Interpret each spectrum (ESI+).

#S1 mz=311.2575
++++ above 50% of base peak | 91.0536 [C7H7+] / 95.0848 [C7H11+] / 281.2107 [C17H29O3+ (loss of C2H6)]
+++ 20-50% | 81.0694 [C6H9+] / 83.0850 [C6H11+] / 93.0692 [C7H9+] / 97.1004 [C7H13+] / 99.0808 [C6H11O+] / 107.0858 [C8H11+] / 109.1014 [C8H13+] / 121.1013 / 135.1168 [C10H15+ (loss of C9H20O3)] / 149.0232 / 151.1117 [C10H15O+ (loss of C9H20O2)] / 263.2003 [C17H27O2+ (loss of C2H8O)] / 279.2312 [C18H31O2+ (loss of CH4O)]
++ 5-20% | 133.1012 / 295.2265 [C18H31O3+ (loss of CH4)]
Assignment: The ion is C19H35O3+. It comes off at 5.4 min.

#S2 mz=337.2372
++++ above 50% of base peak | 291.1950 [C18H27O3+ (loss of C2H6O)] / 337.2368 [C20H33O4+ (precursor)]
+++ 20-50% | 81.0704 [C6H9+] / 89.0601 / 93.0703 [C7H9+] / 95.0859 [C7H11+] / 107.0858 [C8H11+] / 109.1014 [C8H13+] / 123.0805 / 151.0964 [C6H15O4+ (loss of C14H18)] / 193.1221 [C12H17O2+ (loss of C8H16O2)] / 292.1982
++ 5-20% | 83.0860 [C6H11+] / 97.1015 [C7H13+] / 99.0808 [C6H11O+] / 121.1012 / 151.0757 [C9H11O2+ (loss of C11H22O2)] / 263.2005 [C17H27O2+ (loss of C3H6O2)]
Assignment: The ion is C20H33O4+. It comes off at 5.4 min.

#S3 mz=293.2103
++++ above 50% of base peak | 81.0704 [C6H9+] / 95.0859 [C7H11+ (loss of C11H18O3)] / 151.1116 [C10H15O+ (loss of C8H14O2)] / 293.2102 [C18H29O3+ (precursor)]
+++ 20-50% | 95.0496 [C6H7O+ (loss of C12H22O2)] / 109.1014 [C8H13+ (loss of C10H16O3)] / 123.1169 [C9H15+ (loss of C9H14O3)]
++ 5-20% | 79.0547 [C6H7+] / 83.0860 [C6H11+] / 93.0703 [C7H9+] / 99.0808 / 107.0858 [C8H11+ (loss of C10H18O3)] / 121.1013 / 135.1167 [C10H15+ (loss of C8H14O3)] / 137.1324 [C10H17+ (loss of C8H12O3)] / 152.1149 / 159.1167 [C12H15+ (loss of C6H14O3)] / 177.1273 [C12H17O+ (loss of C6H12O2)]
Assignment: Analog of FA 18:3; mass difference +13.9793, +O -H2. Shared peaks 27, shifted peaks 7. Likely C18H28O3, observed as [M+H]+. Suggests CH2 oxidized to a carbonyl. Treat the relationship as a lead only. It comes off at 5.6 min.

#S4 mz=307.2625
++++ above 50% of base peak | 81.0704 [C6H9+] / 95.0859 [C7H11+] / 109.1014 [C8H13+ (loss of C12H22O2)] / 277.2158 [C18H29O2+ (loss of C2H6)]
+++ 20-50% | 83.0860 [C6H11+] / 93.0703 [C7H9+] / 99.0808 [C6H11O+] / 107.0706 / 107.0858 [C8H11+] / 121.1013 / 123.1169 [C9H15+ (loss of C11H20O2)] / 135.1168 [C10H15+ (loss of C10H20O2)] / 151.1116 [C10H15O+ (loss of C10H20O)] / 179.1429 [C12H19O+ (loss of C8H16O)] / 307.2623 [C20H35O2+ (precursor)]
++ 5-20% | 79.0548 [C6H7+] / 133.1012 / 149.1324 [C11H17+ (loss of C9H18O2)]
Assignment: The ion is C20H35O2+. It comes off at 5.6 min.

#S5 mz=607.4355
++++ above 50% of base peak | 607.4358 [C39H59O5+ (precursor)]
+++ 20-50% | 95.0859 [C7H11+] / 107.0858 [C8H11+] / 589.4248 [C39H57O4+ (loss of H2O)]
++ 5-20% | 81.0704 [C6H9+] / 93.0703 [C7H9+] / 105.0702 [C8H9+] / 109.1015 [C8H13+] / 119.0856 [C9H11+] / 121.1013 / 133.1012 / 135.0804 / 135.1167 [C10H15+] / 137.1324 [C10H17+] / 147.1169 [C11H15+] / 215.1429 [C15H19O+] / 229.1583 [C16H21O+] / 590.4279
Assignment: Tentative composition C39H59O5+. Another ion of the same compound would help confirm this. It comes off at 5.7 min.

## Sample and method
Listed for the study as a whole: Homo sapiens, environmental samples
Instrument: Orbitrap (Q-Exactive)
Preparation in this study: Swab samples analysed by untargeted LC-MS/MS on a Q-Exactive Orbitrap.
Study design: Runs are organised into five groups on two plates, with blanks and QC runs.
This injection: material: swab
Accession: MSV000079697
